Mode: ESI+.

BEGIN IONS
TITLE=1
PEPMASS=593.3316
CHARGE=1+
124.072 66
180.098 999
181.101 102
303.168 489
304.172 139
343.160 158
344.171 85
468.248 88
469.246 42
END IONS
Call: C33H45N4O6+; most likely C33H44N4O6 as [M+H]+. No structure assigned. Likely class: Tetrapyrroles and derivatives. RT 335 s.
Peak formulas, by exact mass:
m/z 303.168 C17H23N2O3+
m/z 343.160 C19H23N2O4+
m/z 344.171 C22H22N3O+
m/z 468.248 C31H34NO3+ (loss of C2H11N3O3)
m/z 469.246 C30H33N2O3+ (loss of C3H12N2O3)
Possible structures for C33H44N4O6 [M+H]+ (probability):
Urobilinogen, CCC1=C(C)C(Cc2[nH]c(Cc3[nH]c(CC4NC(=O)C(C)=C4CC)c(C)c3CCC(=O)O)c(CCC(=O)O)c2C)NC1=O: 0.47
CCC1=C(C)C(Cc2[nH]c(Cc3[nH]c(CC4NC(=O)C(CC)=C4C)c(C)c3CCC(=O)O)c(CCC(=O)O)c2C)NC1=O: 0.14
other: 0.39

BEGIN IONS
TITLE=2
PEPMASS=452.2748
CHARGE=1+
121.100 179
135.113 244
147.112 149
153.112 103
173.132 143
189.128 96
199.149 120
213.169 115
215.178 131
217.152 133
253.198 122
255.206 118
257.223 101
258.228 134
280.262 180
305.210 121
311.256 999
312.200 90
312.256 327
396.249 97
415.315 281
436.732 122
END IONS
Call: [M+H]+ of LPE 16:1, C21H42NO7P (rule-based lipid annotation). RT 368 s.
Peak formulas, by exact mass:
m/z 121.100 C9H13+
m/z 215.178 C16H23+
m/z 255.206 C19H27+ (loss of C2H16NO7P)
m/z 257.223 C19H29+ (loss of C2H14NO7P)
m/z 280.262 C18H34NO+ (loss of C3H9O6P)
m/z 305.210 C19H29O3+ (loss of C2H14NO4P)
m/z 311.256 C19H35O3+ (loss of C2H8NO4P)
m/z 396.249 C18H39NO6P+ (loss of C3H4O)

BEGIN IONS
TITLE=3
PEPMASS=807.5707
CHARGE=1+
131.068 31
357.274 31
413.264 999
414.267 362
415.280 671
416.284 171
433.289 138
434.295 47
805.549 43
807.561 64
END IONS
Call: Ion formula C48H80NaO8+; adduct and structure open. RT 379 s.

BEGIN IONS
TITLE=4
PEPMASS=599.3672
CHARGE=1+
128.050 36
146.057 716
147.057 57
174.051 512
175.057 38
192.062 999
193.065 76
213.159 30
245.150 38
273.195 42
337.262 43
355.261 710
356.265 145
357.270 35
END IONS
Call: C34H51N2O7+; most likely C34H47NO7 as [M+NH4]+. No structure assigned. Likely class: Steroids and steroid derivatives. RT 383 s.
Peak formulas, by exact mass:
m/z 192.062 C10H10NO3+
m/z 273.195 C17H25N2O+
m/z 337.262 C23H33N2+
m/z 355.261 C24H35O2+
Possible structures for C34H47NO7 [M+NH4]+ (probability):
CC(CCC(=O)O)C1CCC2C3C(O)CC4CC(OC(=O)CC5C(=O)Nc6ccccc65)CCC4(C)C3CC(O)C12C (in silico): 0.15
other: 0.85

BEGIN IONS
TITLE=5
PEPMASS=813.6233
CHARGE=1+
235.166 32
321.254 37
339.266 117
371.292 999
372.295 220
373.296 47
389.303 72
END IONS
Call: Ion formula C50H85O8+; adduct and structure open. Likely class: Steroids and steroid derivatives. RT 435 s.
Peak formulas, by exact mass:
m/z 339.266 C24H35O+
m/z 371.292 C25H39O2+
m/z 389.303 C25H41O3+
Possible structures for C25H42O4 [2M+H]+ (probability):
COC(=O)CCC(C)C1CCC2C3C(O)CC4CC(O)CCC4(C)C3CCC12C: 0.30
Methyl Deoxycholate, COC(=O)CCC(C)C1CCC2C3CCC4CC(O)CCC4(C)C3CC(O)C12C: 0.08
COC(=O)CCC(C)C1CCC2C3CC(O)C4CC(O)CCC4(C)C3CCC12C: 0.06
COC(=O)CCC(C)C1CCC2C3CCC4CC(O)CCC4(C)C3C(O)CC12C: 0.04
other: 0.52

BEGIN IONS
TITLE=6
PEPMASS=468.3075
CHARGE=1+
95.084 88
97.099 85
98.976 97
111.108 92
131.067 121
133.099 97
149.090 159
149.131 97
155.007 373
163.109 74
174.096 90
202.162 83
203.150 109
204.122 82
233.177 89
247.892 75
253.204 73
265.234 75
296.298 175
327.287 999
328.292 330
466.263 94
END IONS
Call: Fragments are those of a lysophosphatidylethanolamine. Mass fits LPE 17:0, C22H46NO7P, as [M+H]+. RT 410 s.
Peak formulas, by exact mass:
m/z 95.084 C7H11+
m/z 133.099 C10H13+
m/z 149.131 C11H17+
m/z 163.109 C11H15O+
m/z 204.122 C9H18NO4+
m/z 327.287 C20H39O3+ (loss of C2H8NO4P)

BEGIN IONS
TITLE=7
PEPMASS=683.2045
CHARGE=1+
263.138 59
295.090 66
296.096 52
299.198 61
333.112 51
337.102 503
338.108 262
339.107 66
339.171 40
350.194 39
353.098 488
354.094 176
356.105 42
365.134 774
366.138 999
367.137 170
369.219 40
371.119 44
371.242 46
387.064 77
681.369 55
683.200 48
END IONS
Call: Ion formula C36H36NaO12+; adduct and structure open. RT 247 s.
Peak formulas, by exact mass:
m/z 263.138 C17H20NaO+
m/z 295.090 C16H16NaO4+
m/z 299.198 C20H27O2+
m/z 333.112 C12H22NaO9+
m/z 338.108 C18H19NaO5+•
m/z 371.119 C22H20NaO4+
m/z 683.200 C36H36NaO12+ (precursor)
Possible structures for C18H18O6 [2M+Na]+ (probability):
hamiltone a, COc1ccc(C2CC(=O)c3c(cc(OC)c(O)c3OC)O2)cc1: 0.10
other: 0.90

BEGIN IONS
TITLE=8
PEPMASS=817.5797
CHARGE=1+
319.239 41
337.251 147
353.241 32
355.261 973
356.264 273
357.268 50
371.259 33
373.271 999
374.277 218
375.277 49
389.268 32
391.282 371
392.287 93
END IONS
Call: Ion formula C48H81O10+; adduct and structure open. Likely class: Steroids and steroid derivatives. RT 312 s.
Peak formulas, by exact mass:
m/z 319.239 C24H31+
m/z 355.261 C24H35O2+
m/z 373.271 C24H37O3+
m/z 391.282 C24H39O4+

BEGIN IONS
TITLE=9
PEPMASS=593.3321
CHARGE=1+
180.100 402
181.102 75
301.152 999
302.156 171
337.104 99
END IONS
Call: C33H45N4O6+; most likely C33H44N4O6 as [M+H]+. No structure assigned. Likely class: Tetrapyrroles and derivatives. RT 429 s.
Peak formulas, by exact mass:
m/z 180.100 C10H14NO2+
m/z 301.152 C17H21N2O3+
m/z 337.104 C20H17O5+
Possible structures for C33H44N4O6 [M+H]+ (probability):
Urobilinogen, CCC1=C(C)C(Cc2[nH]c(Cc3[nH]c(CC4NC(=O)C(C)=C4CC)c(C)c3CCC(=O)O)c(CCC(=O)O)c2C)NC1=O: 0.45
other: 0.55

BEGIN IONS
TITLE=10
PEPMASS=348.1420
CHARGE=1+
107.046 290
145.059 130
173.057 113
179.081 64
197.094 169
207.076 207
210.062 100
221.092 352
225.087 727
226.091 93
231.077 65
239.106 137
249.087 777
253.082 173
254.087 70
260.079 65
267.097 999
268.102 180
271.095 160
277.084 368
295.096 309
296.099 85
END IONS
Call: C18H22NO6+; most likely C18H18O6 as [M+NH4]+. No structure assigned. RT 247 s.
Peak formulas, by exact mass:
m/z 173.057 C11H9O2+ (loss of C7H13NO4)
m/z 197.094 C14H13O+ (loss of C4H9NO5)
m/z 225.087 C15H13O2+ (loss of C3H9NO4)
m/z 231.077 C17H11O+ (loss of CH11NO5)
m/z 249.087 C17H13O2+ (loss of CH9NO4)
m/z 253.082 C16H13O3+ (loss of C2H9NO3)
m/z 267.097 C17H15O3+ (loss of CH7NO3)
m/z 271.095 C16H15O4+ (loss of C2H7NO2)
m/z 277.084 C18H13O3+ (loss of H9NO3)

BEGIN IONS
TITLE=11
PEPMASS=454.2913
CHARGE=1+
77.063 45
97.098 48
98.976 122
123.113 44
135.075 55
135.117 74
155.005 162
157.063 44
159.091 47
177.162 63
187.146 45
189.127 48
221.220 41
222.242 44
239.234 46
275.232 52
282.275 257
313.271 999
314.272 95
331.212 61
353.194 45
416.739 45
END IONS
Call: Fragments are those of a lysophosphatidylethanolamine. Mass fits LPE 16:0, C21H44NO7P, as [M+H]+. RT 398 s.
Peak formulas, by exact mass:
m/z 157.063 C11H9O+
m/z 177.162 C13H21+
m/z 187.146 C14H19+
m/z 239.234 C16H31O+
m/z 282.275 C18H36NO+ (loss of C3H9O6P)
m/z 313.271 C19H37O3+ (loss of C2H8NO4P)

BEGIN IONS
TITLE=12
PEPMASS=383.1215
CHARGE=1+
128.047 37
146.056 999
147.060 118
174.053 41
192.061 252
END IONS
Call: Ion formula C20H19N2O6+; adduct and structure open. Likely class: Indoles and derivatives. RT 190 s.
Peak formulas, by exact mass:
m/z 174.053 C10H8NO2+
Possible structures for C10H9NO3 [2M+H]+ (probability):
(2-oxo-2,3-dihydro-1H-indol-3-yl)acetic acid, O=C(O)CC1C(O)=Nc2ccccc21: 0.30
other: 0.70

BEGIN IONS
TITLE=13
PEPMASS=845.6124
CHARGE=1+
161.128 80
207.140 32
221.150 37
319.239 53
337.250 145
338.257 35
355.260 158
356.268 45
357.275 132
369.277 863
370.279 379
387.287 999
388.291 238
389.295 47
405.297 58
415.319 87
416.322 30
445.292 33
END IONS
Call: Ion formula C50H85O10+; adduct and structure open. Likely class: Steroids and steroid derivatives. RT 346 s.
Peak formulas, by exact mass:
m/z 319.239 C24H31+
m/z 337.250 C24H33O+
m/z 355.260 C24H35O2+
m/z 357.275 C24H37O2+
m/z 369.277 C25H37O2+
m/z 387.287 C25H39O3+
m/z 405.297 C25H41O4+
Possible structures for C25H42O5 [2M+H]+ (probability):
Cholic Acid, Methyl Ester, COC(=O)CCC(C)C1CCC2C3C(O)CC4CC(O)CCC4(C)C3CC(O)C12C: 0.30
COC(=O)CCC(C)C1CC(O)C2C3C(O)CC4CC(O)CCC4(C)C3CCC12C: 0.04
COC(=O)CCC(C)C1CCC2C3CCC4(O)CC(O)CCC4(C)C3CC(O)C12C: 0.03
other: 0.63

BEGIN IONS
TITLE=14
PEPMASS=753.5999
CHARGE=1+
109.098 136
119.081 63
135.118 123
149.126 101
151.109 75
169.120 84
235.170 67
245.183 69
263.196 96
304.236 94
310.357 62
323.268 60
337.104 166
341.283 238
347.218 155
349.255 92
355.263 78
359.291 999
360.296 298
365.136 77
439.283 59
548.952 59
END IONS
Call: Ion formula C48H81O6+; adduct and structure open. RT 438 s.
Peak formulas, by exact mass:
m/z 151.109 C10H15O+
m/z 169.120 C10H17O2+
m/z 323.268 C24H35+
m/z 347.218 C21H31O4+
m/z 349.255 C18H37O6+
m/z 359.291 C24H39O2+

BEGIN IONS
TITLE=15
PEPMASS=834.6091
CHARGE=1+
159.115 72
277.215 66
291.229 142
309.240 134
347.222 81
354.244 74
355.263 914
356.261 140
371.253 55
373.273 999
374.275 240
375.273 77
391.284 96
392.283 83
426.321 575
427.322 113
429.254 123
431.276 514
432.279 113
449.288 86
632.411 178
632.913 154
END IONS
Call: Ion formula C48H84NO10+; adduct and structure open. Likely class: Steroids and steroid derivatives. RT 305 s.
Peak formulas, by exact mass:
m/z 159.115 C12H15+
m/z 277.215 C18H29O2+
m/z 291.229 C19H31O2+
m/z 309.240 C19H33O3+
m/z 354.244 C16H36NO7+
m/z 371.253 C24H35O3+
m/z 373.273 C27H35N+•
m/z 426.321 C32H42+•
m/z 429.254 C33H33+
m/z 431.276 C26H39O5+
m/z 632.411 C36H58NO8+

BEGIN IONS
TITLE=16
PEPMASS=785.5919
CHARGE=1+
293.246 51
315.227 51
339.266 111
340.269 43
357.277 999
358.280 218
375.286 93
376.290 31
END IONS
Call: Ion formula C48H81O8+; adduct and structure open. Likely class: Steroids and steroid derivatives. RT 353 s.
Peak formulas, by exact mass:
m/z 293.246 C19H33O2+
m/z 315.227 C21H31O2+
m/z 339.266 C24H35O+
m/z 357.277 C24H37O2+
m/z 375.286 C24H39O3+
Possible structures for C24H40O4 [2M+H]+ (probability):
ChenoDeoxyCholic acid, CC(CCC(=O)O)C1CCC2C3C(O)CC4CC(O)CCC4(C)C3CCC12C: 0.30
Hyodeoxycholic acid, CC(CCC(=O)O)C1CCC2C3CC(O)C4CC(O)CCC4(C)C3CCC12C: 0.06
other: 0.64

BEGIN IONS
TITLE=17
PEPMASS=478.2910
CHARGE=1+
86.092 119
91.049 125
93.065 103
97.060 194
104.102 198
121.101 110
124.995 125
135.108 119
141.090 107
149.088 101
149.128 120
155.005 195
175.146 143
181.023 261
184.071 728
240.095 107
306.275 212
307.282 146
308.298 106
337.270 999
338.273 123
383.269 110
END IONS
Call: Ion formula C23H45NO7P+; adduct and structure open. Likely class: Glycerophospholipids. RT 387 s.
Peak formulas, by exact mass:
m/z 141.090 C8H13O2+
m/z 175.146 C13H19+
m/z 181.023 C5H10O5P+
m/z 184.071 C5H15NO4P+
m/z 240.095 C8H19NO5P+
m/z 306.275 C20H36NO+ (loss of C3H9O6P)
m/z 337.270 C21H37O3+ (loss of C2H8NO4P)
m/z 383.269 C22H40O3P+ (loss of CH5NO4)

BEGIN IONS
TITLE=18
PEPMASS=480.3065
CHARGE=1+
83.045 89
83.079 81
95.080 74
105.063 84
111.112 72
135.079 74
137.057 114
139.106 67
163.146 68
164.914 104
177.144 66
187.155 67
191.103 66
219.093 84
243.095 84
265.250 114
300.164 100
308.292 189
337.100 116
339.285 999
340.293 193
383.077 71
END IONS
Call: [M+H]+ of LPE 18:1, C23H46NO7P (rule-based lipid annotation). The chain is known only by its carbons and double bonds. RT 407 s.
Peak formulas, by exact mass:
m/z 135.079 C9H11O+
m/z 163.146 C12H19+
m/z 191.103 C12H15O2+
m/z 265.250 C18H33O+
m/z 308.292 C20H38NO+ (loss of C3H9O6P)
m/z 339.285 C21H39O3+ (loss of C2H8NO4P)

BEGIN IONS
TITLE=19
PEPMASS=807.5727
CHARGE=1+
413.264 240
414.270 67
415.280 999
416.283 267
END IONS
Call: Ion formula C48H80NaO8+; adduct and structure open. Likely class: Steroids and steroid derivatives. RT 346 s.

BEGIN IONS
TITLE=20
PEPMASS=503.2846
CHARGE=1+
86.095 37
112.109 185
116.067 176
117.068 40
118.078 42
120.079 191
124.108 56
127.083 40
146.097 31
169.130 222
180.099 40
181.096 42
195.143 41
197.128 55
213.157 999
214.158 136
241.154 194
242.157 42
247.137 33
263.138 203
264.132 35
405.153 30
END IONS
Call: C26H39N4O6+; most likely C26H38N4O6 as [M+H]+. No structure assigned. RT 251 s.
Peak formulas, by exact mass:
m/z 120.079 C8H10N+
m/z 181.096 C9H13N2O2+
m/z 195.143 C6H19N4O3+
m/z 213.157 C11H21N2O2+
m/z 241.154 C12H21N2O3+
m/z 263.138 C17H17N3+•

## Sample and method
Sample origin: Mus musculus
Acquired on: maXis
Preparation in this study: Feces extracted overnight in 70:30 methanol-water, homogenized; C18 HPLC or UPLC with water-acetonitrile 0.1% formic acid gradient; Bruker maXis qTOF, positive-ion data-dependent MS/MS.
Strain: C57BL/6NHsd
Material: feces
Title: Letrozole Treated Mice Fecal Metabolome
